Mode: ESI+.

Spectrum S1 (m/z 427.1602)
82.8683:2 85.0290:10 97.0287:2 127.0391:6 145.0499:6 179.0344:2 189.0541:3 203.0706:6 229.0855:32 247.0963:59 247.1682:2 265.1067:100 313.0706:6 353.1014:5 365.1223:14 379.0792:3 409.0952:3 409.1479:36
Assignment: Likely formula C20H26O10 ([M+H]+, ion C20H27O10+). Estimated probability 0.92. Retention 262 s.
Peaks: 85.0290 C4H5O2+ | 127.0391 C6H7O3+ | 145.0499 C6H9O4+ | 203.0706 C12H11O3+ | 229.0855 C14H13O3+ | 247.0963 C14H15O4+ | 265.1067 C14H17O5+ | 313.0706 C17H13O6+ | 365.1223 C18H21O8+ (loss of C2H6O2) | 409.1479 C20H25O9+ (loss of H2O)

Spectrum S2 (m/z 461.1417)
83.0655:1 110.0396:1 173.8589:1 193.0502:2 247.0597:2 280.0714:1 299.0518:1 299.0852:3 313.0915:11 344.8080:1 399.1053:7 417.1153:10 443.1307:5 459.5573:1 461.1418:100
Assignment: Composition C21H26NaO10+; not identified further. Estimated probability 0.90. Retention 238 s.
Peaks: 193.0502 C10H9O4+ | 247.0597 C13H11O5+ | 280.0714 C15H13NaO4+• | 299.0518 C14H12NaO6+ | 313.0915 C14H17O8+ | 399.1053 C19H20NaO8+ (loss of C2H6O2) | 417.1153 C19H22NaO9+ (loss of C2H4O) | 443.1307 C21H24NaO9+ (loss of H2O) | 461.1418 C21H26NaO10+ (precursor)

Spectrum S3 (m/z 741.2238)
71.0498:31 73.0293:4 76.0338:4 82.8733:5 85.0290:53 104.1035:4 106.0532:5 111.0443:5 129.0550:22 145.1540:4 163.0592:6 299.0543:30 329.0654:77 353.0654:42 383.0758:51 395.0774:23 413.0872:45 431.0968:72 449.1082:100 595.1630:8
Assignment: Likely formula C33H40O19 ([M+H]+, ion C33H41O19+). Class: Flavonoids. Estimated probability 0.99. Retention 242 s.
Peaks: 71.0498 C4H7O+ | 73.0293 C3H5O2+ | 85.0290 C4H5O2+ | 111.0443 C6H7O2+ | 129.0550 C6H9O3+ | 299.0543 C16H11O6+ | 329.0654 C17H13O7+ | 353.0654 C19H13O7+ | 383.0758 C20H15O8+ | 395.0774 C21H15O8+ | 413.0872 C21H17O9+ | 431.0968 C21H19O10+ | 449.1082 C21H21O11+

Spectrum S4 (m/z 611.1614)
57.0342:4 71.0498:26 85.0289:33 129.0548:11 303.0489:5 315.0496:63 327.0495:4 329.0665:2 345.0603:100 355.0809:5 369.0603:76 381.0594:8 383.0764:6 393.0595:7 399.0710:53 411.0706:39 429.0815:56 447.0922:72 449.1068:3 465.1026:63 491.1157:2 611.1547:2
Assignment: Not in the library, but it fragments like isovitexin 2''-O-rhamnoside (CC1OC(OC2C(c3c(O)cc4oc(-c5ccc(O)cc5)cc(=O)c4c3O)OC(CO)C(O)C2O)C(O)C(O)C1O) offset by +31.9898 = +O2. So [M+H]+ of C27H30O16. Reads as two more oxygens. The scaffold is a hypothesis. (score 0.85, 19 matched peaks). Retention 225 s.
Peaks: 71.0498 C4H7O+ | 85.0289 C4H5O2+ | 129.0548 C6H9O3+ | 303.0489 C15H11O7+ | 315.0496 C16H11O7+ | 327.0495 C17H11O7+ | 329.0665 C17H13O7+ | 345.0603 C17H13O8+ | 355.0809 C19H15O7+ | 369.0603 C19H13O8+ | 383.0764 C20H15O8+ | 399.0710 C20H15O9+ | 429.0815 C21H17O10+ | 447.0922 C21H19O11+ | 465.1026 C21H21O12+ | 611.1547 C27H31O16+ (precursor)

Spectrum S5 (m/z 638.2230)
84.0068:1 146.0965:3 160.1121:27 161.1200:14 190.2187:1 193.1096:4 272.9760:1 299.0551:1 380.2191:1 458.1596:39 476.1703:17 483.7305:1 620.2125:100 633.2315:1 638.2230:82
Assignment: Likely formula C33H35NO12 ([M+H]+, ion C33H36NO12+). Class: Flavonoids. Estimated probability 0.94. Retention 248 s.
Peaks: 160.1121 C11H14N+ | 161.1200 C11H15N+• | 458.1596 C27H24NO6+ | 476.1703 C27H26NO7+ | 620.2125 C33H34NO11+ (loss of H2O) | 638.2230 C33H36NO12+ (precursor)

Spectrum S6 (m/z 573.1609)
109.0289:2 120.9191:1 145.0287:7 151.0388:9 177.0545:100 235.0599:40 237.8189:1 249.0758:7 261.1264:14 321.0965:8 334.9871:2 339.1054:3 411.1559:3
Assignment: Likely formula C28H28O13 ([M+H]+, ion C28H29O13+). Class: Cinnamic acids and derivatives. Estimated probability 0.90. Retention 254 s.
Peaks: 145.0287 C9H5O2+ | 151.0388 C8H7O3+ | 177.0545 C10H9O3+ | 235.0599 C12H11O5+ | 249.0758 C13H13O5+ | 261.1264 C19H17O+ | 321.0965 C16H17O7+

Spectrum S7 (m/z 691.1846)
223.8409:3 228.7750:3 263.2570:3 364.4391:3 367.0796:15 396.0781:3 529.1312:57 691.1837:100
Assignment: Composition C30H36NaO17+; not identified further. Estimated probability 0.98. Retention 261 s.
Peaks: 367.0796 C18H16NaO7+ | 529.1312 C24H26NaO12+ | 691.1837 C30H36NaO17+ (precursor)

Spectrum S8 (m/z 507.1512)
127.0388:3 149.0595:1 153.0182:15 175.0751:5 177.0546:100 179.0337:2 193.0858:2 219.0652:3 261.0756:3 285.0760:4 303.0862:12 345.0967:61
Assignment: Likely formula C24H26O12 ([M+H]+, ion C24H27O12+). Class: Flavonoids. Estimated probability 0.99. Retention 246 s.
Peaks: 153.0182 C7H5O4+ | 175.0751 C11H11O2+ | 177.0546 C10H9O3+ | 303.0862 C16H15O6+ | 345.0967 C18H17O7+

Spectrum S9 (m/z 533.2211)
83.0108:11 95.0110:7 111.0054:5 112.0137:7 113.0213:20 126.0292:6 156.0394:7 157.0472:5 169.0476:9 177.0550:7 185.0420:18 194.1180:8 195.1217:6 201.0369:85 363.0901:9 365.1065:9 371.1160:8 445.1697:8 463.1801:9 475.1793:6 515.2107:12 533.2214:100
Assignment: Likely formula C22H38O13 ([M+Na]+, ion C22H38NaO13+). Estimated probability 0.96. Retention 262 s.
Peaks: 83.0108 C2H4NaO2+ | 95.0110 C3H4NaO2+ | 111.0054 C3H4NaO3+ | 113.0213 C3H6NaO3+ | 157.0472 C5H10NaO4+ | 169.0476 C6H10NaO4+ | 177.0550 C10H9O3+ | 185.0420 C6H10NaO5+ | 201.0369 C6H10NaO6+ | 363.0901 C12H20NaO11+ | 371.1160 C11H24NaO12+ | 515.2107 C22H36NaO12+ (loss of H2O) | 533.2214 C22H38NaO13+ (precursor)

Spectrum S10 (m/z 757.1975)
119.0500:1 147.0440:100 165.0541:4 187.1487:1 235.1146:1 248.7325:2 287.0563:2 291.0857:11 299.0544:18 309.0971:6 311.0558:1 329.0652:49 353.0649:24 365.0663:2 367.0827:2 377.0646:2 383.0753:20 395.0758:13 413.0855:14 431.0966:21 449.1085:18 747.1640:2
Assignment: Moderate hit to Isoorientin-2''-O-(6'''-(E)-P-coumaroyl)-glucoside, O=C(C=Cc1ccc(O)cc1)OCC1OC(OC2C(c3c(O)cc4oc(-c5ccc(O)c(O)c5)cc(=O)c4c3O)OC(CO)C(O)C2O)C(O)C(O)C1O; C36H36O18 as [M+H]+. The formula is firmer than the structure. Compound class: Phenylpropanoids and polyketides / Flavonoids. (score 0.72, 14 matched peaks). Retention 257 s.
Peaks: 147.0440 C9H7O2+ | 165.0541 C9H9O3+ | 287.0563 C15H11O6+ | 291.0857 C15H15O6+ | 299.0544 C16H11O6+ | 309.0971 C15H17O7+ | 329.0652 C17H13O7+ | 353.0649 C19H13O7+ | 377.0646 C21H13O7+ | 383.0753 C20H15O8+ | 413.0855 C21H17O9+ | 449.1085 C21H21O11+

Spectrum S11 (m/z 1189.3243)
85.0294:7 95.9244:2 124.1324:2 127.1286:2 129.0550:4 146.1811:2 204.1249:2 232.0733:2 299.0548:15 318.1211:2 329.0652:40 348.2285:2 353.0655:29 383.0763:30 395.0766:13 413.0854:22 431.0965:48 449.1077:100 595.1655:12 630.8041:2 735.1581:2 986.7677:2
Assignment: Composition C54H61O30+; not identified further. Estimated probability 0.98. Retention 242 s.
Possible structures for C27H30O15 [2M+H]+ (probability): 2''-O-rhamnosylisoorietin, CC1OC(OC2C(c3c(O)cc4oc(-c5ccc(O)c(O)c5)cc(=O)c4c3O)OC(CO)C(O)C2O)C(O)C(O)C1O (0.08) | Orientin 2''-O-rhamnoside, CC1OC(OC2C(c3c(O)cc(O)c4c(=O)cc(-c5ccc(O)c(O)c5)oc34)OC(CO)C(O)C2O)C(O)C(O)C1O (0.06) | CC1OC(OC2C(c3c(O)cc(O)c4c(=O)c(O)c(-c5ccc(O)cc5)oc34)OC(CO)C(O)C2O)C(O)C(O)C1O (0.04) | something else (0.82)
Peaks: 85.0294 C4H5O2+ | 299.0548 C16H11O6+ | 329.0652 C17H13O7+ | 353.0655 C19H13O7+ | 383.0763 C20H15O8+ | 395.0766 C21H15O8+ | 413.0854 C21H17O9+ | 431.0965 C21H19O10+ | 449.1077 C21H21O11+

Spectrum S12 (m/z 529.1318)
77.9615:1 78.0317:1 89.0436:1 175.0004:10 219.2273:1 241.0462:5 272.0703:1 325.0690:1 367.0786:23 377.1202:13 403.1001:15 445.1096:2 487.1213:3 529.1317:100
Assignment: Likely formula C24H26O12 ([M+Na]+, ion C24H26NaO12+). Class: Flavonoids. Estimated probability 0.96. Retention 247 s.
Peaks: 175.0004 C7H4NaO4+ | 241.0462 C12H10NaO4+ | 325.0690 C16H14NaO6+ | 367.0786 C18H16NaO7+ | 377.1202 C17H22NaO8+ | 403.1001 C18H20NaO9+ | 445.1096 C20H22NaO10+ (loss of C4H4O2) | 487.1213 C22H24NaO11+ (loss of C2H2O) | 529.1317 C24H26NaO12+ (precursor)

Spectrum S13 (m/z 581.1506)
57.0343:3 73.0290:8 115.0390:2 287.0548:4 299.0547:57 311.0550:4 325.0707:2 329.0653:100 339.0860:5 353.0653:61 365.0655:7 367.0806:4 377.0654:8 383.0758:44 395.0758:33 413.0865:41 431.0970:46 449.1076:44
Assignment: Composition C26H29O15+; not identified further. Class: Flavonoids. Estimated probability 1.00. Retention 240 s.
Peaks: 73.0290 C3H5O2+ | 287.0548 C15H11O6+ | 299.0547 C16H11O6+ | 329.0653 C17H13O7+ | 339.0860 C19H15O6+ | 353.0653 C19H13O7+ | 367.0806 C20H15O7+ | 383.0758 C20H15O8+ | 413.0865 C21H17O9+ | 431.0970 C21H19O10+ | 449.1076 C21H21O11+

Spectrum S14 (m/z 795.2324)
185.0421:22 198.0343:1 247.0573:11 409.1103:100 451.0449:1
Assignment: Composition C34H44NaO20+; not identified further. Estimated probability 0.97. Retention 234 s.
Peaks: 185.0421 C6H10NaO5+ | 247.0573 C11H12NaO5+ | 409.1103 C17H22NaO10+

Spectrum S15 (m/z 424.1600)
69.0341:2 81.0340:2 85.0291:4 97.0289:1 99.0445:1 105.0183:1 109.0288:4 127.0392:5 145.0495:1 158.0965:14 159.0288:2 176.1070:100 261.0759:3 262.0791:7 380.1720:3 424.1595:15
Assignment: Precursor ion composition C20H26NO9+; no structure assigned. Retention 245 s.
Peaks: 109.0288 C6H5O2+ | 127.0392 C6H7O3+ | 158.0965 C11H12N+ | 176.1070 C11H14NO+ | 424.1595 C20H26NO9+ (precursor)

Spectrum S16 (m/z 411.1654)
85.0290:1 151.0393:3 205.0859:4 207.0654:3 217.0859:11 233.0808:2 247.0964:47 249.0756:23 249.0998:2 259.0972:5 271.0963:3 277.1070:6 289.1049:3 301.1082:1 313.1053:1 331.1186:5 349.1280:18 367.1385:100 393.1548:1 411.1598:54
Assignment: Unassigned. Retention 223 s.

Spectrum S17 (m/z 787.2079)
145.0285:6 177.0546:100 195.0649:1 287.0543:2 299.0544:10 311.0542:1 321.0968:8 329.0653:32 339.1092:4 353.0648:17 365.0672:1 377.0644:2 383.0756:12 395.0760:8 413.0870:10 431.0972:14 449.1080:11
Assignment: COc1cc(C=CC(=O)OCC2OC(OC3C(c4c(O)cc5oc(-c6ccc(O)c(O)c6)cc(=O)c5c4O)OC(CO)C(O)C3O)C(O)C(O)C2O)ccc1O or a close isomer (C37H38O19, [M+H]+). Class: Flavonoids. Estimated probability 0.99. Retention 256 s.
Possible structures for C37H38O19 [M+H]+ (probability): COc1cc(C=CC(=O)OCC2OC(OC3C(c4c(O)cc5oc(-c6ccc(O)c(O)c6)cc(=O)c5c4O)OC(CO)C(O)C3O)C(O)C(O)C2O)ccc1O (0.19) | 7-O-(6-feruoylglucosyl)isoorientin, COc1cc(C=CC(=O)OCC2OC(Oc3cc4oc(-c5ccc(O)c(O)c5)cc(=O)c4c(O)c3C3OC(CO)C(O)C(O)C3O)C(O)C(O)C2O)ccc1O (0.08) | something else (0.73)
Peaks: 145.0285 C9H5O2+ | 177.0546 C10H9O3+ | 299.0544 C16H11O6+ | 321.0968 C16H17O7+ | 329.0653 C17H13O7+ | 339.1092 C16H19O8+ | 353.0648 C19H13O7+ | 383.0756 C20H15O8+ | 395.0760 C21H15O8+ | 413.0870 C21H17O9+ | 431.0972 C21H19O10+ | 449.1080 C21H21O11+

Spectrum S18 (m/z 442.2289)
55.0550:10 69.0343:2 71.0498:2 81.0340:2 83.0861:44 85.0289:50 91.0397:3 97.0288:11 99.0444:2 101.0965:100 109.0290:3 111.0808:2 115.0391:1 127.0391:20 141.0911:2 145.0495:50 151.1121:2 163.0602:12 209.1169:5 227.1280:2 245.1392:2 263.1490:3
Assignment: Likely formula C18H32O11 ([M+NH4]+, ion C18H36NO11+). Class: Fatty Acyls. Estimated probability 0.99. Retention 233 s.
Peaks: 55.0550 C4H7+ | 83.0861 C6H11+ | 85.0289 C4H5O2+ | 97.0288 C5H5O2+ | 101.0965 C6H13O+ | 127.0391 C6H7O3+ | 145.0495 C6H9O4+ | 163.0602 C6H11O5+ | 209.1169 C12H17O3+

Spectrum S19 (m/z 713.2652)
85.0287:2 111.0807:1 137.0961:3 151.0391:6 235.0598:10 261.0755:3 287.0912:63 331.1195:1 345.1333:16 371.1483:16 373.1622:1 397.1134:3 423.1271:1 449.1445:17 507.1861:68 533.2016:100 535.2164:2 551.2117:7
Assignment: Best ion formula, uncertain: C33H45O17+. Estimated probability 0.78. Retention 265 s.
Peaks: 151.0391 C8H7O3+ | 235.0598 C12H11O5+ | 287.0912 C16H15O5+ | 345.1333 C19H21O6+ | 371.1483 C21H23O6+ | 449.1445 C22H25O10+ | 507.1861 C25H31O11+ | 533.2016 C27H33O11+ | 551.2117 C27H35O12+

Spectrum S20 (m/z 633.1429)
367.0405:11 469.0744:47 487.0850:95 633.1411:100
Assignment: Composition C27H30NaO16+; not identified further. Estimated probability 1.00. Retention 226 s.
Peaks: 469.0744 C21H18NaO11+ | 487.0850 C21H20NaO12+ | 633.1411 C27H30NaO16+ (precursor)

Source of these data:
Source: Aloe camperi
Mass spectrometer: Orbitrap Fusion
Sample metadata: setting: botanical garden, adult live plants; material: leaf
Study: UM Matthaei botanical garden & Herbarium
Tags: Plant peptides
